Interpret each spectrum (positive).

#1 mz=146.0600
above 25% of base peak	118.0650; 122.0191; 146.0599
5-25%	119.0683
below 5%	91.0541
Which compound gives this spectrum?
Ion formula C9H8NO+; adduct and structure open. Class: Indoles and derivatives. (p = 1.00). Retention 4.3 min.

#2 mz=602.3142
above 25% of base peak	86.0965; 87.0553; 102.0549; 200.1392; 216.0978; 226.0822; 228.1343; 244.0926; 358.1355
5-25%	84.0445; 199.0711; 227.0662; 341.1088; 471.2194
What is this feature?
Ion C25H44N7O10+, likely [M+H]+ of C25H43N7O10; structure open. (p = 1.00). Retention 4.0 min.

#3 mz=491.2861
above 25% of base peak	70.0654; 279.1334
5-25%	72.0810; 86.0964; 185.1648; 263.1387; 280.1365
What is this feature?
Ion C25H39N4O6+, likely [M+H]+ of C25H38N4O6; structure open. (p = 0.98). Retention 3.9 min.

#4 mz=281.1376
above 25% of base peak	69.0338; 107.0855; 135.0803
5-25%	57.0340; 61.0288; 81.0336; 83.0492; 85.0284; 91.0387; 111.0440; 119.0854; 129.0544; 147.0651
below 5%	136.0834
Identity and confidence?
Ion formula C15H21O5+; adduct and structure open. (p = 1.00). Retention 6.5 min.
Ranked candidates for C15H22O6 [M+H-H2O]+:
- Cc1ccc(C2OC(CO)C(O)C(C(O)CO)O2)cc1C, p=0.27
- Cc1ccc(C2OCC(O)C(C(O)C(O)CO)O2)cc1C, p=0.09
- Cc1ccc(C2OCC(O)C(C(O)C(O)CO)O2)c(C)c1, p=0.07
- not listed, p=0.57

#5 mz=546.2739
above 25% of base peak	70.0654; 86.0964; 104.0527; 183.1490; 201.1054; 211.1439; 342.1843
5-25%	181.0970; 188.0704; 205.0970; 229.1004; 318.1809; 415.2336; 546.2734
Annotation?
Ion C27H40N5O5S+, likely [M+H]+ of C27H39N5O5S; structure open. (p = 1.00). Retention 4.6 min.
Ranked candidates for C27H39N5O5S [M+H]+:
- CSCCC(N)C(=O)N1CCCC1C(=O)NC(CC(C)C)C(=O)NC(Cc1c[nH]c2ccccc12)C(=O)O (in silico), p=0.08
- CCC(C)C(NC(=O)C1CCCN1C(=O)C(N)CCSC)C(=O)NC(Cc1c[nH]c2ccccc12)C(=O)O (in silico), p=0.06
- not listed, p=0.86

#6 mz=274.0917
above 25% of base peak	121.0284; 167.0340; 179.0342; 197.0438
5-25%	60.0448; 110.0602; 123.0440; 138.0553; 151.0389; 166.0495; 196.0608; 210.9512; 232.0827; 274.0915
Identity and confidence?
Ion formula C11H16NO7+; adduct and structure open. (p = 1.00). Retention 5.0 min.

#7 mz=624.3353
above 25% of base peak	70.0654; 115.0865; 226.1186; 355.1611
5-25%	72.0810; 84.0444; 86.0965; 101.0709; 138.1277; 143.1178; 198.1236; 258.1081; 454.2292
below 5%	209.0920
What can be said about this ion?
Ion C28H46N7O9+, likely [M+H]+ of C28H45N7O9; structure open. Class: Carboxylic acids and derivatives. (p = 1.00). Retention 4.3 min.
Ranked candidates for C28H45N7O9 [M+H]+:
- CCC(C)C1NC(=O)CNC(=O)C(C(C)C)NC(=O)C(CCC(=O)O)NC(=O)C(CCC(N)=O)NC(=O)C2CCCN2C1=O (in silico), p=0.12
- not listed, p=0.88

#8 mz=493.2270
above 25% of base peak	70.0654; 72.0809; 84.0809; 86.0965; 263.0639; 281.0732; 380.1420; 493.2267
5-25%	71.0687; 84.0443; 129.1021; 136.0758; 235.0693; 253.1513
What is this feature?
Ion formula C21H34N4NaO8+; adduct and structure open. This ion alone may not settle the call. (p = 0.98). Retention 4.1 min.

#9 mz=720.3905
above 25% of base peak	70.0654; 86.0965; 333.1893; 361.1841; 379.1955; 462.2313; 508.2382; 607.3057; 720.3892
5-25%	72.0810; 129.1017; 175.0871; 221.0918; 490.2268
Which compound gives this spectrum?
Ion C32H55N7NaO10+, likely [M+Na]+ of C32H55N7O10; structure open. (p = 0.97). Retention 4.2 min.

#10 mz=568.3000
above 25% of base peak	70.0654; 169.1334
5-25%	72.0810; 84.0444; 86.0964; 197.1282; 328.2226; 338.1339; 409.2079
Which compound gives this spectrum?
Ion C26H42N5O9+, likely [M+H]+ of C26H41N5O9; structure open. (p = 0.99). Retention 4.3 min.
Ranked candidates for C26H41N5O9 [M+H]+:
- CC(C)CC(NC(=O)C(NC(=O)C1CCCN1C(=O)C(CCC(=O)O)NC(=O)C1CCC(=O)N1)C(C)C)C(=O)O (in silico), p=0.12
- not listed, p=0.88

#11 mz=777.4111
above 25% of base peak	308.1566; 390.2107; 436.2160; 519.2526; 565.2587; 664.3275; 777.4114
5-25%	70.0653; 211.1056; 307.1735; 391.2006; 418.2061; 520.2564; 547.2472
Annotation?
Ion C34H58N8NaO11+, likely [M+Na]+ of C34H58N8O11; structure open. (p = 0.93). Retention 4.3 min.

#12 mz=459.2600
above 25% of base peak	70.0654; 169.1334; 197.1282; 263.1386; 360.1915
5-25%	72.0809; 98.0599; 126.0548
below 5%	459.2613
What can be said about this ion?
Ion C24H35N4O5+, likely [M+H]+ of C24H34N4O5; structure open. Class: Polypeptides. (p = 1.00). Retention 4.1 min.
Ranked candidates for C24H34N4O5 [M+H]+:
- CC(C)C(N)C(=O)N1CCCC1C(=O)N1CCCC1C(=O)NC(Cc1ccccc1)C(=O)O (in silico), p=0.22
- not listed, p=0.78

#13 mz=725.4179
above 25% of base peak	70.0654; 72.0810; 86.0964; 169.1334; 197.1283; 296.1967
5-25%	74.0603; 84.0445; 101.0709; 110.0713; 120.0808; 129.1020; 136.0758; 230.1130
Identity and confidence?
Ion C33H57N8O10+, likely [M+H]+ of C33H56N8O10; structure open. (p = 0.90). Retention 5.0 min.

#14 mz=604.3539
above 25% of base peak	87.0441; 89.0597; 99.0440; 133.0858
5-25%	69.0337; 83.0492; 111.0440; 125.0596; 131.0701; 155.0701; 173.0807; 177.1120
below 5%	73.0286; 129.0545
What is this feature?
Ion C26H54NO14+, likely [M+NH4]+ of C26H50O14; structure open. (p = 0.96). Retention 4.1 min.

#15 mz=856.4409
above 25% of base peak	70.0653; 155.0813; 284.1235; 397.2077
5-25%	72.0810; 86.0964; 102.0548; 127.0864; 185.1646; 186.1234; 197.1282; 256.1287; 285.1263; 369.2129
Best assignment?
Ion C37H62N9O14+, likely [M+H]+ of C37H61N9O14; structure open. Class: Carboxylic acids and derivatives. (p = 0.98). Retention 3.9 min.

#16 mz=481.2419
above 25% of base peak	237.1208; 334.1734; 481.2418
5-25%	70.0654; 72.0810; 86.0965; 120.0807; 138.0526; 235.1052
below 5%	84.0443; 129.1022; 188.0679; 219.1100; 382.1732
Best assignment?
Ion C24H34N4NaO5+, likely [M+Na]+ of C24H34N4O5; structure open. Class: Polypeptides. (p = 0.95). Retention 4.1 min.
Ranked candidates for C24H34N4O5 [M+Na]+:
- CC(C)C(N)C(=O)N1CCCC1C(=O)N1CCCC1C(=O)NC(Cc1ccccc1)C(=O)O (in silico), p=0.22
- not listed, p=0.78

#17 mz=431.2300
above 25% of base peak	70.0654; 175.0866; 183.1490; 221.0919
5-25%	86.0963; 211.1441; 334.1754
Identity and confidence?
Ion C22H31N4O5+, likely [M+H]+ of C22H30N4O5; structure open. Class: Carboxylic acids and derivatives. (p = 0.99). Retention 5.0 min.

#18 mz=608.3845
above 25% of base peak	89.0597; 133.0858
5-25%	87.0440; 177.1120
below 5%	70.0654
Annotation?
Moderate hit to HO-PEG13-OH, OCCOCCOCCOCCOCCOCCOCCOCCOCCOCCOCCOCCOCCO; C26H54O14 as [M+NH4]+. The formula is firmer than the structure. Retention 4.2 min.

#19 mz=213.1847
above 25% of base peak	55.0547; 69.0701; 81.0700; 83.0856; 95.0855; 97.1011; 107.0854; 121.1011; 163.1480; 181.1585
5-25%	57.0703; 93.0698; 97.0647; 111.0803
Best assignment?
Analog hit: 12-Hydroxy lauric acid | O=C(O)CCCCCCCCCCCO | [M+H-H2O]+ | delta +14.0157 | +CH2. That gives C13H25O2+. Probably one more CH2 (methylated form or homolog); the site is not known. Retention 6.8 min.

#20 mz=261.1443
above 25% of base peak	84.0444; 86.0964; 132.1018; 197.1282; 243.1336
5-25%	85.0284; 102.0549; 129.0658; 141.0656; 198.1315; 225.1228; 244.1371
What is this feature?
Ion C11H21N2O5+, likely [M+H]+ of C11H20N2O5; structure open. Class: Carboxylic acids and derivatives. (p = 0.97). Retention 3.7 min.
Ranked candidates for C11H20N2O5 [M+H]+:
- glutamylisoleucine, CCC(C)C(NC(=O)C(N)CCC(=O)O)C(=O)O, p=0.25
- Glu-Leu, CC(C)CC(NC(=O)C(N)CCC(=O)O)C(=O)O, p=0.03
- gamma-Glu-Ile, CCC(C)C(NC(=O)CCC(N)C(=O)O)C(=O)O, p=0.03
- not listed, p=0.69

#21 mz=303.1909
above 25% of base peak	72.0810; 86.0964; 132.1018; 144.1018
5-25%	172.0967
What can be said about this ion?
Ion C14H27N2O5+, likely [M+H]+ of C14H26N2O5; structure open. (p = 0.95). Retention 4.3 min.

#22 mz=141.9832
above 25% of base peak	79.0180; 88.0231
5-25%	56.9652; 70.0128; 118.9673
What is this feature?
No annotation. Retention 6.7 min.

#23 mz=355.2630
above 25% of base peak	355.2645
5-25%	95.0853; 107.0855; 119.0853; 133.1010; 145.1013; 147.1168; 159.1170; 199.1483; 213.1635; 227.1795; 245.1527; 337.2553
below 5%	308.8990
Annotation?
Ion formula C24H35O2+; adduct and structure open. Class: Steroids and steroid derivatives. (p = 1.00). Retention 6.1 min.

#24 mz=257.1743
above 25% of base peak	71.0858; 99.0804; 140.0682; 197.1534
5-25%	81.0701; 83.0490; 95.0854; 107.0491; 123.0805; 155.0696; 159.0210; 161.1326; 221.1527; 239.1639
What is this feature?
Ion formula C14H25O4+; adduct and structure open. (p = 0.99). Retention 5.8 min.

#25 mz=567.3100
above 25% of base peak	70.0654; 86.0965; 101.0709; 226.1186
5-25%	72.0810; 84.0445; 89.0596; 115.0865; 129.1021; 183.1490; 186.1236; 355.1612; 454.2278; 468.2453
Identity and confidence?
Ion C26H43N6O8+, likely [M+H]+ of C26H42N6O8; structure open. Class: Carboxylic acids and derivatives. (p = 0.97). Retention 4.2 min.

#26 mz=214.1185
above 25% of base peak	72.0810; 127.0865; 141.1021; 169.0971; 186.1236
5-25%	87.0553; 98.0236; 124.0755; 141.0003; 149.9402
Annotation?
Ion formula C9H16N3O3+; adduct and structure open. Class: Carboxylic acids and derivatives. (p = 0.92). Retention 3.9 min.
Ranked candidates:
- Asn-Val, CC(C)C(NC(=O)C(N)CC(N)=O)C(=O)O as [M+H-H2O]+, p=0.14
- 2-[(2S,5S)-3,6-dioxo-5-propan-2-ylpiperazin-2-yl]acetamide, CC(C)C1NC(=O)C(CC(N)=O)NC1=O as [M+H]+ (in silico), p=0.07
- not listed, p=0.79

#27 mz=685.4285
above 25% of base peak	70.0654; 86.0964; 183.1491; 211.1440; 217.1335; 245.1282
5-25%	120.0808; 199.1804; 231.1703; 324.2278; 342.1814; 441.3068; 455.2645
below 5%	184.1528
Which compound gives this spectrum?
Ion C36H57N6O7+, likely [M+H]+ of C36H56N6O7; structure open. (p = 1.00). Retention 4.9 min.

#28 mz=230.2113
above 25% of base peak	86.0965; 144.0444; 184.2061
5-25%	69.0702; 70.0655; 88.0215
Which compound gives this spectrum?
Ion C13H28NO2+, likely [M+H]+ of C13H27NO2; structure open. Class: Carboxylic acids and derivatives. (p = 0.99). Retention 5.6 min.
Ranked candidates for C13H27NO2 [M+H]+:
- 2-amino-tridecanoic acid, CCCCCCCCCCCC(N)C(=O)O, p=0.19
- CCCCCCCNC(C(=O)O)C(C)CC, p=0.15
- not listed, p=0.66

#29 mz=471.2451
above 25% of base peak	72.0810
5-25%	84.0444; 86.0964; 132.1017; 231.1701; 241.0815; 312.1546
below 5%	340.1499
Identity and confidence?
Ion formula C21H35N4O8+; adduct and structure open. (p = 1.00). Retention 4.1 min.

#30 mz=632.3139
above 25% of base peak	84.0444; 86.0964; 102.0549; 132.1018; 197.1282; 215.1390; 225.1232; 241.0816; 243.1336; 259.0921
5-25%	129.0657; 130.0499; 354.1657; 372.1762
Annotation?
Ion C27H46N5O12+, likely [M+H]+ of C27H45N5O12; structure open. Class: Carboxylic acids and derivatives. (p = 0.99). Retention 4.0 min.

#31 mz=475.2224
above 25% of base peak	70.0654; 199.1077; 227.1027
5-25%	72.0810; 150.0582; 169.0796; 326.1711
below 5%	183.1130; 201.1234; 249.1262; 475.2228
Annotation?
Ion C20H35N4O7S+, likely [M+H]+ of C20H34N4O7S; structure open. Class: Polypeptides. (p = 0.98). Retention 5.3 min.
Ranked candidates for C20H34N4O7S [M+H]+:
- CSCCC(NC(=O)C(NC(=O)C(CCC(=O)O)NC(=O)C1CCCN1)C(C)C)C(=O)O (in silico), p=0.21
- not listed, p=0.79

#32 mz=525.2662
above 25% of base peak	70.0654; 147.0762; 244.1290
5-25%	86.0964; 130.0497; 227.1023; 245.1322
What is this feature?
Ion formula C23H37N6O8+; adduct and structure open. Class: Polypeptides. (p = 0.94). Retention 3.6 min.

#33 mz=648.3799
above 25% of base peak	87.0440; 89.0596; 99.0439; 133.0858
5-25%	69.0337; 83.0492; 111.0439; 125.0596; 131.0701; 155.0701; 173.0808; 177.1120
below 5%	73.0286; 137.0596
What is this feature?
Ion C28H58NO15+, likely [M+NH4]+ of C28H54O15; structure open. (p = 0.97). Retention 4.2 min.
Ranked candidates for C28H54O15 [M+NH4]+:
- OCCOCCOCCOCCOCCOCCOC1COC2C(OCCOCCOCCOCCOCCO)COC12 (in silico), p=0.14
- not listed, p=0.86

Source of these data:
Source given for the study: food fermentation metagenome
Instrument: Q Exactive
Preparation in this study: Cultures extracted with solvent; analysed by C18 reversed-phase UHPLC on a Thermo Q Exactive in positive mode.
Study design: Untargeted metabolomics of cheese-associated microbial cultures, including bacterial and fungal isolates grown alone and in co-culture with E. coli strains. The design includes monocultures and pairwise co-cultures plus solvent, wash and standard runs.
Sample: method: C18 RP-UHPLC positive, Q Exactive; treatment: monoculture
Study: cheese cultures - Jan 2018
Accession: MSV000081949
